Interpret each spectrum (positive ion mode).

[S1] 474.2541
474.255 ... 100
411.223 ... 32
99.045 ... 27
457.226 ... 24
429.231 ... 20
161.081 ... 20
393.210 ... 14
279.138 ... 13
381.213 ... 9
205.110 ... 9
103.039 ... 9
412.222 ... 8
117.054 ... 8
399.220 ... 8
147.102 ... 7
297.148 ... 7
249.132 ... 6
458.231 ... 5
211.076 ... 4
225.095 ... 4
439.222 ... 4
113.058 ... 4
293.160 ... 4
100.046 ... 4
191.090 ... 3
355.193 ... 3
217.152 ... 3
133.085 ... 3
Composition C19H40NO12+; not identified further. (p = 0.94). Retention 171 s.
Peak assignments: 474.255: precursor; 457.226: C19H37O12+; 429.231: C18H37O11+; 411.223: C18H35O10+; 399.220: C17H35O10+; 393.210: C18H33O9+; 381.213: C17H33O9+; 293.160: C13H25O7+; 249.132: C11H21O6+; 211.076: C14H11O2+; 205.110: C12H15NO2+•; 191.090: C8H15O5+; 161.081: C7H13O4+; 147.102: C7H15O3+; 133.085: C6H13O3+; 117.054: C5H9O3+; 113.058: C6H9O2+; 103.039: C4H7O3+; 99.045: C5H7O2+

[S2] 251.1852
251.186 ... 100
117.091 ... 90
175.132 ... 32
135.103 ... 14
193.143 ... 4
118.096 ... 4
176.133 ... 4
C12H27O5+; most likely C12H26O5 as [M+H]+. No structure assigned. Likely class: Organooxygen compounds. (p = 0.98). Retention 175 s.
Peak assignments: 251.186: precursor; 193.143: C9H21O4+; 175.132: C9H19O3+; 117.091: C6H13O2+
Structure candidates for C12H26O5 [M+H]+, most likely first: 0.29 CC(O)COCC(C)OC(C)COCC(C)O; 0.18 Tetrapropylene glycol, CC(O)COC(C)COC(C)COC(C)CO; 0.17 CC(O)COC(C)COCC(C)OCC(C)O; 0.09 1-[2-[2-(2-hydroxypropoxy)propoxy]propoxy]propan-2-ol, CC(O)COCC(C)OCC(C)OCC(C)O; 0.09 3-[3-[3-(3-hydroxypropoxy)propoxy]propoxy]propan-1-ol, OCCCOCCCOCCCOCCCO; 0.18 none of these

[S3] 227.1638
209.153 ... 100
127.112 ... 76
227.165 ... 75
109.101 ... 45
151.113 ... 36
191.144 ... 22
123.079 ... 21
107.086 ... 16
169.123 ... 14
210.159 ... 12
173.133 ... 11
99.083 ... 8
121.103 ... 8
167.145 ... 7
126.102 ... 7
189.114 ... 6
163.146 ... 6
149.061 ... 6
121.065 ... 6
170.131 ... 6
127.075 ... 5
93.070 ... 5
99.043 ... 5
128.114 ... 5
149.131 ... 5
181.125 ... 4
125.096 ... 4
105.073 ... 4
Composition C13H23O3+; not identified further. (p = 1.00). Retention 180 s.
Peak assignments: 227.165: precursor; 209.153: C13H21O2+; 191.144: C13H19O+; 173.133: C13H17+; 169.123: C10H17O2+; 127.112: C8H15O+; 127.075: C7H11O2+; 125.096: C8H13O+; 123.079: C8H11O+; 121.065: C8H9O+; 109.101: C8H13+; 107.086: C8H11+; 99.043: C5H7O2+; 93.070: C7H9+

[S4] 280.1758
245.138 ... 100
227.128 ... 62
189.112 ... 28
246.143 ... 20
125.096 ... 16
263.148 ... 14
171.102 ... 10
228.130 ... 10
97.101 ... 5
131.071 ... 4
C12H22O6, [M+NH4]+: MG 9:1;O2 or an isomer (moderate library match). Only the carbons, unsaturation and extra oxygens of the chain are known. Retention 186 s.
Peak assignments: 245.138: C12H21O5+; 227.128: C12H19O4+; 171.102: C9H15O3+; 125.096: C8H13O+

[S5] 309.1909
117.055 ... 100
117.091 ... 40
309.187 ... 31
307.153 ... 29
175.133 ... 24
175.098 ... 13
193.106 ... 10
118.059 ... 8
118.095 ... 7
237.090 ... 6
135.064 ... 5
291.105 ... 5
C14H29O7+; most likely C14H28O7 as [M+H]+. No structure assigned. (p = 0.94). Retention 190 s.
Peak assignments: 193.106: C8H17O5+; 175.133: C9H19O3+; 135.064: C5H11O4+; 117.091: C6H13O2+; 117.055: C5H9O3+

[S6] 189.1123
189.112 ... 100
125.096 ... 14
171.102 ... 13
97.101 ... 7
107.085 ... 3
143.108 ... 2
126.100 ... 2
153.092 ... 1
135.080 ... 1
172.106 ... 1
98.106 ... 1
Neutral formula C9H16O4 ([M+H]+); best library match Azelaic acid, SMILES O=C(O)CCCCCCCC(=O)O. Retention 191 s.
Peak assignments: 189.112: precursor; 171.102: C9H15O3+; 143.108: C8H15O2+; 135.080: C9H11O+; 125.096: C8H13O+; 107.085: C8H11+; 97.101: C7H13+

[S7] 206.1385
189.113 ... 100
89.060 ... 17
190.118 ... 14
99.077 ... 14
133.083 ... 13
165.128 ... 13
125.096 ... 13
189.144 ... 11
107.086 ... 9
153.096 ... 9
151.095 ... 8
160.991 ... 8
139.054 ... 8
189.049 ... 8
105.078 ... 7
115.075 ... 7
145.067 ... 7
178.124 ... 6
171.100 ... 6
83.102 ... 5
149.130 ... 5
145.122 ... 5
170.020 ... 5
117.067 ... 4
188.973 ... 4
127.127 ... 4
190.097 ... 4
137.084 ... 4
Composition C9H20NO4+; not identified further. (p = 0.97). Retention 194 s.
Peak assignments: 189.113: C9H17O4+; 151.095: C6H15O4+; 145.122: C8H17O2+; 125.096: C8H13O+; 115.075: C6H11O2+; 107.086: C8H11+; 89.060: C4H9O2+

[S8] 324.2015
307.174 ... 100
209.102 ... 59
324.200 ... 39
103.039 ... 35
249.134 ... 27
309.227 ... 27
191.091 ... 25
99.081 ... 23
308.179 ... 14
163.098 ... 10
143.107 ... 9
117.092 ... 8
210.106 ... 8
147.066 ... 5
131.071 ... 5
C14H30NO7+; most likely C14H26O7 as [M+NH4]+. No structure assigned. (p = 0.97). Retention 200 s.
Peak assignments: 324.200: precursor; 307.174: C14H27O7+; 249.134: C11H21O6+; 209.102: C8H17O6+; 191.091: C8H15O5+; 163.098: C10H13NO+•; 147.066: C6H11O4+; 143.107: C8H15O2+; 131.071: C6H11O3+; 103.039: C4H7O3+; 99.081: C6H11O+
Structure candidates for C14H26O7 [M+NH4]+, most likely first: 0.14 C=CCOCC(C)OCCOCCOCCOCC(=O)O (in silico); 0.86 none of these

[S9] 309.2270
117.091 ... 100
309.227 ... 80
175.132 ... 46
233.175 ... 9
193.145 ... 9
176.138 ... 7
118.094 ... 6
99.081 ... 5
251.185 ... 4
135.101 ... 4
C15H33O6+; most likely C15H32O6 as [M+H]+. No structure assigned. Likely class: Organooxygen compounds. (p = 0.98). Retention 203 s.
Peak assignments: 309.227: precursor; 251.185: C12H27O5+; 233.175: C12H25O4+; 193.145: C9H21O4+; 175.132: C9H19O3+; 135.101: C6H15O3+; 117.091: C6H13O2+; 99.081: C6H11O+
Structure candidates for C15H32O6 [M+H]+, most likely first: 0.20 PPG (5), CC(O)COC(C)COC(C)COC(C)COC(C)CO; 0.10 OCCCOCCCOCCCOCCCOCCCO; 0.08 CC(O)COCC(C)OC(C)COCC(C)OC(C)CO; 0.05 CC(O)COC(C)COCC(C)OCC(C)OCC(C)O; 0.03 CC(O)COCC(C)OCC(C)OCC(C)OCC(C)O (in silico); 0.54 none of these

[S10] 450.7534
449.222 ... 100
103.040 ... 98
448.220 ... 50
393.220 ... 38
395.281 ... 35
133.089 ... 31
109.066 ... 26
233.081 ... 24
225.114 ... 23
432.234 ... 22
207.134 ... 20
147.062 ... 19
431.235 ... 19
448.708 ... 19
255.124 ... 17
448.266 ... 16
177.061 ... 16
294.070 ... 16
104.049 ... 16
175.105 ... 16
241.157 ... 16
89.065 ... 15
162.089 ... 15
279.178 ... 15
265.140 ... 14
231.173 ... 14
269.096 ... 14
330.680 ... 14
Unknown. Retention 211 s.

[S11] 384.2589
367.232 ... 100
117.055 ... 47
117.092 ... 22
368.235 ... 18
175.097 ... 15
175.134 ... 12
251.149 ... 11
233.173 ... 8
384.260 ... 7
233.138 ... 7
C17H38NO8+; most likely C17H34O8 as [M+NH4]+. No structure assigned. (p = 0.99). Retention 216 s.
Peak assignments: 384.260: precursor; 367.232: C17H35O8+; 251.149: C11H23O6+; 233.173: C12H25O4+; 175.134: C9H19O3+; 175.097: C8H15O4+; 117.092: C6H13O2+; 117.055: C5H9O3+
Structure candidates for C17H34O8 [M+NH4]+, most likely first: 0.09 CC(CO)OCC(C)OCC(C)OCC(C)OCC(C)OCC(=O)O (in silico); 0.03 CC(O)COC(C)COC(C)COC(C)COC(C)COCC(=O)O (in silico); 0.88 none of these

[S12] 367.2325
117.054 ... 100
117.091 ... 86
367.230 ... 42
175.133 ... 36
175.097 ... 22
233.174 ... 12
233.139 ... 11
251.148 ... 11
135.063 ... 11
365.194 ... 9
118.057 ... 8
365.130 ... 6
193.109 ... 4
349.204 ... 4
Composition C17H35O8+; not identified further. (p = 1.00). Retention 218 s.
Peak assignments: 367.230: precursor; 251.148: C11H23O6+; 233.174: C12H25O4+; 233.139: C11H21O5+; 175.133: C9H19O3+; 175.097: C8H15O4+; 117.091: C6H13O2+; 117.054: C5H9O3+

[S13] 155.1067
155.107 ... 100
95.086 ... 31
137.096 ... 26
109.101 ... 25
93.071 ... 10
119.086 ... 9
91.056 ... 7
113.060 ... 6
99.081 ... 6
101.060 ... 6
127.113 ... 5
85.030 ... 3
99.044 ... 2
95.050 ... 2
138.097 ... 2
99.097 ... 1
C9H15O2+; most likely C9H14O2 as [M+H]+. No structure assigned. (p = 0.90). Retention 219 s.
Peak assignments: 155.107: precursor; 137.096: C9H13O+; 127.113: C8H15O+; 119.086: C9H11+; 113.060: C6H9O2+; 109.101: C8H13+; 101.060: C5H9O2+; 99.081: C6H11O+; 99.044: C5H7O2+; 95.086: C7H11+; 95.050: C6H7O+; 93.071: C7H9+; 85.030: C4H5O2+
Structure candidates for C9H14O2 [M+H]+, most likely first: 0.14 5-pent-1-enyloxolan-2-one, CCCC=CC1CCC(=O)O1; 0.04 5-(3-methylbut-1-enyl)oxolan-2-one, CC(C)C=CC1CCC(=O)O1; 0.82 none of these

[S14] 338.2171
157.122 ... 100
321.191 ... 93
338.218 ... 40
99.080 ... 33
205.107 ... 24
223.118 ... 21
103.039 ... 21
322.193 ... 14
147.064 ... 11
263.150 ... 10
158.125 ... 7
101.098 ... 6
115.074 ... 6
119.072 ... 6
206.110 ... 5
C15H32NO7+; most likely C15H28O7 as [M+NH4]+. No structure assigned. (p = 0.99). Retention 222 s.
Peak assignments: 338.218: precursor; 321.191: C15H29O7+; 263.150: C12H23O6+; 223.118: C9H19O6+; 205.107: C9H17O5+; 157.122: C9H17O2+; 147.064: C6H11O4+; 115.074: C6H11O2+; 103.039: C4H7O3+; 99.080: C6H11O+

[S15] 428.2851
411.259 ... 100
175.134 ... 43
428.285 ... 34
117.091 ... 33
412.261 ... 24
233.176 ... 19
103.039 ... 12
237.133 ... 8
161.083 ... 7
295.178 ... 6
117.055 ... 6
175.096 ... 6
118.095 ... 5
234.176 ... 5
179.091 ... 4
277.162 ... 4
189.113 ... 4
C19H42NO9+; most likely C19H38O9 as [M+NH4]+. No structure assigned. (p = 0.93). Retention 222 s.
Peak assignments: 428.285: precursor; 411.259: C19H39O9+; 237.133: C10H21O6+; 233.176: C12H25O4+; 189.113: C9H17O4+; 179.091: C7H15O5+; 175.134: C9H19O3+; 175.096: C8H15O4+; 117.091: C6H13O2+; 117.055: C5H9O3+; 103.039: C4H7O3+

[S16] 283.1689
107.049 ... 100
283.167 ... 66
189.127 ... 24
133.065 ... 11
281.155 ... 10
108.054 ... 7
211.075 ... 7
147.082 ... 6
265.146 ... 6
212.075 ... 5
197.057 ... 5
Composition C19H23O2+; not identified further. (p = 1.00). Retention 227 s.
Peak assignments: 283.167: precursor; 211.075: C14H11O2+; 189.127: C13H17O+; 133.065: C9H9O+; 107.049: C7H7O+
Structure candidates for C19H24O3 [M+H-H2O]+, most likely first: 0.10 Centrolobol, Oc1ccc(CCCCC(O)CCc2ccc(O)cc2)cc1; 0.90 none of these

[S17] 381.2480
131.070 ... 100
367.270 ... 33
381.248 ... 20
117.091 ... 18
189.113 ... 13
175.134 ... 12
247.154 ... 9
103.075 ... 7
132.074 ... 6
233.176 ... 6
C18H37O8+; most likely C18H36O8 as [M+H]+. No structure assigned. (p = 0.98). Retention 231 s.
Peak assignments: 381.248: precursor; 247.154: C12H23O5+; 233.176: C12H25O4+; 189.113: C9H17O4+; 175.134: C9H19O3+; 131.070: C6H11O3+; 117.091: C6H13O2+; 103.075: C5H11O2+
Structure candidates for C18H36O8 [M+H]+, most likely first: 0.15 CC(O)COC(C)COC(C)COC(C)COC(C)COC(C)C(=O)O (in silico); 0.09 CC(O)COC(C)COC(C)COC(C)C(=O)OC(C)COC(C)CO; 0.04 CC(O)COC(C)COC(C)COC(C)COC(C)COCCC(=O)O; 0.72 none of these

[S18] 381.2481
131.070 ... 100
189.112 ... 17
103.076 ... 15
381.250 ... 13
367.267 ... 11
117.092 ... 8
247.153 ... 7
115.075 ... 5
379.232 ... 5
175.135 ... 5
C18H37O8+; most likely C18H36O8 as [M+H]+. No structure assigned. Likely class: Organooxygen compounds. (p = 0.95). Retention 236 s.
Peak assignments: 381.250: precursor; 247.153: C12H23O5+; 189.112: C9H17O4+; 131.070: C6H11O3+; 115.075: C6H11O2+; 103.076: C5H11O2+
Structure candidates for C18H36O8 [M+H]+, most likely first: 0.15 CC(O)COC(C)COC(C)COC(C)COC(C)COC(C)C(=O)O (in silico); 0.09 CC(O)COC(C)COC(C)COC(C)C(=O)OC(C)COC(C)CO; 0.04 CC(O)COC(C)COC(C)COC(C)COC(C)COCCC(=O)O; 0.72 none of these

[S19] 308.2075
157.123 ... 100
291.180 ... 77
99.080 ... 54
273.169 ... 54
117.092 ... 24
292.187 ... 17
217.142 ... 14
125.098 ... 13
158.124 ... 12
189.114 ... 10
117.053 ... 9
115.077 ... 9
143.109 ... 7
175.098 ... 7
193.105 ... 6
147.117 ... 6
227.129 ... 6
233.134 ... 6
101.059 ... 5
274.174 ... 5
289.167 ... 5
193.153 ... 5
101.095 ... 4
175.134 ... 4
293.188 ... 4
C14H30NO6+; most likely C14H26O6 as [M+NH4]+. No structure assigned. (p = 0.93). Retention 242 s.
Peak assignments: 291.180: C14H27O6+; 273.169: C14H25O5+; 227.129: C12H19O4+; 217.142: C11H21O4+; 157.123: C9H17O2+; 147.117: C11H15+; 101.095: C6H13O+; 101.059: C5H9O2+; 99.080: C6H11O+

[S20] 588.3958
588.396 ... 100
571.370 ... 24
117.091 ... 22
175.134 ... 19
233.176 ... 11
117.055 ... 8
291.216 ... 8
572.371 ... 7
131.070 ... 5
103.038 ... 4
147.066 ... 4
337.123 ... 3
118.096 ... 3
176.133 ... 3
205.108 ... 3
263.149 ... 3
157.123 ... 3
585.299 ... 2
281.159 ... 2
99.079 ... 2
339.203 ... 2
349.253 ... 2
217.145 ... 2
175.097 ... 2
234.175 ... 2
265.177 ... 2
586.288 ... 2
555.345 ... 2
Composition C27H58NO12+; not identified further. (p = 0.98). Retention 265 s.
Peak assignments: 588.396: precursor; 571.370: C27H55O12+; 339.203: C15H31O8+; 291.216: C15H31O5+; 281.159: C12H25O7+; 263.149: C12H23O6+; 205.108: C9H17O5+; 175.134: C12H17N+•; 175.097: C8H15O4+; 157.123: C9H17O2+; 147.066: C6H11O4+; 131.070: C6H11O3+; 117.091: C6H13O2+; 117.055: C5H9O3+; 103.038: C4H7O3+; 99.079: C6H11O+

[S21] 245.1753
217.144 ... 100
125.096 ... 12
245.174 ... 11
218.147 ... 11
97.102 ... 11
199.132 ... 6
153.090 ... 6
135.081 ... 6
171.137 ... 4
C13H24O4, [M+H]+: Diethyl azelate or an isomer (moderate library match). CCOC(=O)CCCCCCCC(=O)OCC. Belongs to Fatty Acyls. Retention 350 s.
Peak assignments: 245.174: precursor; 217.144: C11H21O4+; 199.132: C11H19O3+; 171.137: C10H19O2+; 125.096: C8H13O+; 97.102: C7H13+

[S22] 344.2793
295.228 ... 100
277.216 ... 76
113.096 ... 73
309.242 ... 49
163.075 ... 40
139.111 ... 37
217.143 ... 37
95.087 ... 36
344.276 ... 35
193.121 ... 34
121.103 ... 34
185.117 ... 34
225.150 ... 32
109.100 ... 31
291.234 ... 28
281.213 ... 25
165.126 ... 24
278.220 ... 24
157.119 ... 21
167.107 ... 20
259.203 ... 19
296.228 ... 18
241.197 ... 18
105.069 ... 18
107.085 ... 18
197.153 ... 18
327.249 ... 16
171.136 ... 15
C19H38NO4+; most likely C19H34O4 as [M+NH4]+. No structure assigned. (p = 0.92). Retention 400 s.
Peak assignments: 344.276: precursor; 309.242: C19H33O3+; 295.228: C18H31O3+; 281.213: C17H29O3+; 277.216: C18H29O2+; 259.203: C18H27O+; 217.143: C11H21O4+; 197.153: C12H21O2+; 185.117: C10H17O3+; 167.107: C10H15O2+; 165.126: C11H17O+; 163.075: C10H11O2+; 139.111: C9H15O+; 113.096: C7H13O+; 109.100: C8H13+; 107.085: C8H11+; 105.069: C8H9+
Structure candidates for C19H34O4 [M+NH4]+, most likely first: 0.08 CCCCCC1OC1CC1OC1CCCCCCCC(=O)OC; 0.04 methyl 8-[3-(2-oxooctyl)oxiran-2-yl]octanoate, CCCCCCC(=O)CC1OC1CCCCCCCC(=O)OC; 0.88 none of these

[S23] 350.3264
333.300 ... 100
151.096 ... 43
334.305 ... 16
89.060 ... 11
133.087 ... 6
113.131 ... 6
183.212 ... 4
C19H44NO4+; most likely C19H40O4 as [M+NH4]+. No structure assigned. Likely class: Organooxygen compounds. (p = 0.95). Retention 416 s.
Peak assignments: 333.300: C19H41O4+; 183.212: C13H27+; 151.096: C6H15O4+; 113.131: C8H17+
Structure candidates for C19H40O4 [M+NH4]+, most likely first: 0.50 2-[2-(2-tridecoxyethoxy)ethoxy]ethanol, CCCCCCCCCCCCCOCCOCCOCCO; 0.50 none of these

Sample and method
Study organism: Homo sapiens
Acquired on: maXis
Preparation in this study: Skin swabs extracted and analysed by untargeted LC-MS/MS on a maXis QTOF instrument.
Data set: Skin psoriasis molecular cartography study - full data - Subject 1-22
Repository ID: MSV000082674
